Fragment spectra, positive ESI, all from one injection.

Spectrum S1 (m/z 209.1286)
(209.128,100) [C11H17N2O2+ (precursor)] | (192.101,4) [C11H14NO2+ loss of NH3] | (191.118,15) [C11H15N2O+ loss of H2O] | (191.081,4) | (166.121,2) | (164.107,11) [C10H14NO+ loss of CH3NO] | (148.112,11) [C10H14N+ loss of CH3NO2] | (122.096,2) [C8H12N+ loss of C3H5NO2] | (108.080,3) [C7H10N+] | (96.080,3) [C6H10N+]
Result: Composition C11H17N2O2+; not identified further. Elutes at 52 s.

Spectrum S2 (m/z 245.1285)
(245.128,100) [C14H17N2O2+ (precursor)] | (228.102,2) | (227.140,2) | (227.118,50) [C14H15N2O+ loss of H2O] | (212.094,60) [C13H12N2O+•] | (211.086,4) [C13H11N2O+ loss of CH6O] | (199.123,6) [C13H15N2+ loss of CH2O2] | (186.103,6) | (148.076,1) | (142.086,2)
Result: Ion C14H17N2O2+, likely [M+H]+ of C14H16N2O2; structure open. Elutes at 55 s.

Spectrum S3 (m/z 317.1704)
(317.171,100) [C14H25N2O6+ (precursor)] | (299.161,19) [C14H23N2O5+ loss of H2O] | (281.150,24) [C14H21N2O4+ loss of 2 H2O] | (263.138,9) [C14H19N2O3+ loss of 3 H2O] | (245.129,6) [C14H17N2O2+ loss of H8O4] | (235.144,6) [C13H19N2O2+ loss of CH6O4] | (197.092,3) [C9H13N2O3+] | (178.123,9) [C11H16NO+] | (152.071,13) [C8H10NO2+] | (126.091,18) [C7H12NO+]
Result: Ion formula probably C14H25N2O6+. Elutes at 152 s.

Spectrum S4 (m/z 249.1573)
(231.149,3) | (231.113,6) | (204.102,2) | (203.118,2) | (136.073,100) [C6H11NNaO+]
Result: Composition C12H22N2NaO2+; not identified further. Elutes at 156 s.

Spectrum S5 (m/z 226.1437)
(226.143,71) [C12H20NO3+ (precursor)] | (208.133,17) [C12H18NO2+ loss of H2O] | (208.097,16) | (198.149,100) [C11H20NO2+ loss of CO] | (183.112,16) | (166.122,14) [C10H16NO+ loss of C2H4O2] | (124.076,8) [C7H10NO+] | (116.107,26) [C6H14NO+] | (98.096,50) [C6H12N+] | (81.070,35) [C6H9+]
Result: Composition C12H20NO3+; not identified further. Elutes at 178 s.

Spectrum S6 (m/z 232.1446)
(232.145,100) [C13H18N3O+ (precursor)] | (214.159,2) | (187.123,22) [C12H15N2+ loss of CH3NO] | (186.128,1) | (182.082,1) | (174.127,1) [C12H16N+ loss of CH2N2O] | (160.112,3) [C11H14N+ loss of C2H4N2O] | (160.099,6) [C10H12N2+•] | (140.071,1) | (107.073,3) [C7H9N+•]
Result: Ion formula probably C13H18N3O+. Elutes at 189 s.

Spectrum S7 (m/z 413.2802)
(413.281,5) [C25H37N2O3+ (precursor)] | (369.290,34) [C24H37N2O+ loss of CO2] | (351.279,7) [C24H35N2+ loss of CH2O3] | (272.201,100) [C18H26NO+] | (214.159,6) [C15H20N+] | (208.170,67) [C13H22NO+] | (206.117,5) [C12H16NO2+] | (190.159,8) [C13H20N+] | (162.128,24) [C11H16N+] | (111.080,4) [C7H11O+]
Result: Ion C25H37N2O3+, likely [M+H]+ of C25H36N2O3; structure open. Elutes at 210 s.

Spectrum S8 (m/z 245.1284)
(245.129,100) [C14H17N2O2+ (precursor)] | (228.102,4) [C14H14NO2+ loss of NH3] | (227.119,2) [C14H15N2O+ loss of H2O] | (217.134,2) [C13H17N2O+ loss of CO] | (216.090,3) [C12H12N2O2+•] | (200.107,1) [C13H14NO+ loss of CH3NO] | (200.083,1) [C13H12O2+•] | (173.107,1) [C11H13N2+ loss of C3H4O2] | (108.044,1) [C6H6NO+] | (80.049,1) [C5H6N+]
Result: Composition C14H17N2O2+; not identified further. Elutes at 210 s.

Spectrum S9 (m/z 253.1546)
(253.155,100) [C13H21N2O3+ (precursor)] | (236.128,38) [C13H18NO3+ loss of NH3] | (235.146,22) | (218.117,26) [C13H16NO2+ loss of H2O + NH3] | (208.133,56) [C12H18NO2+ loss of CH3NO] | (190.122,14) [C12H16NO+ loss of CH5NO2] | (173.096,18) [C12H13O+ loss of CH8N2O2] | (152.071,99) [C8H10NO2+] | (124.076,11) [C7H10NO+] | (119.086,15) [C9H11+]
Result: Ion formula probably C13H21N2O3+. Elutes at 213 s.

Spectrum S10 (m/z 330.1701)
(330.170,100) [C19H24NO4+ (precursor)] | (313.126,2) | (312.160,16) [C19H22NO3+ loss of H2O] | (295.153,2) | (295.117,3) | (294.149,2) [C19H20NO2+ loss of 2 H2O] | (277.144,2) [C16H21O4+ loss of C3H3N] | (270.149,9) [C17H20NO2+ loss of C2H4O2] | (249.112,2) [C14H17O4+ loss of C5H7N] | (182.118,2) [C10H16NO2+]
Result: Ion formula probably C19H24NO4+. Elutes at 235 s.

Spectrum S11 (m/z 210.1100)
(210.110,100) [C9H17NNaO3+ (precursor)] | (192.138,12) | (192.102,13) | (182.154,3) | (178.134,3) | (164.108,3) | (124.076,73) [C7H10NO+ loss of C2H7NaO2] | (112.076,34) [C6H10NO+ loss of C3H7NaO2] | (99.080,27) [C6H11O+] | (96.081,8) [C6H10N+]
Result: Ion C9H17NNaO3+, likely [M+Na]+ of C9H17NO3; structure open. Likely class: Fatty Acyls. Another ion of the same compound would help confirm this. Elutes at 245 s.

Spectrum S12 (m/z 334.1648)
(334.165,100) [C18H24NO5+ (precursor)] | (316.188,4) | (316.154,88) [C18H22NO4+ loss of H2O] | (316.121,4) | (306.169,4) [C17H24NO4+ loss of CO] | (298.145,12) [C18H20NO3+ loss of 2 H2O] | (288.159,27) [C17H22NO3+ loss of CH2O2] | (272.164,5) [C17H22NO2+ loss of CH2O3] | (270.150,5) | (220.097,10) [C12H14NO3+]
Result: Ion C18H24NO5+, likely [M+H]+ of C18H23NO5; structure open. Elutes at 274 s.

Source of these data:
Source given for the study: environmental samples
MS platform: Q Exactive
Study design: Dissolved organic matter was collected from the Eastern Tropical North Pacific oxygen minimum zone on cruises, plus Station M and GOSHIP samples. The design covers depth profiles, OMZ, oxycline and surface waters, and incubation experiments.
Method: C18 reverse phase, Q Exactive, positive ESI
Extract: solid phase extraction (PPL), methanol
Material: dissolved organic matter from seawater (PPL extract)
Data set: Lab ETNP 2017 and 2018
Tags: DOM, marine metabolomes
Repository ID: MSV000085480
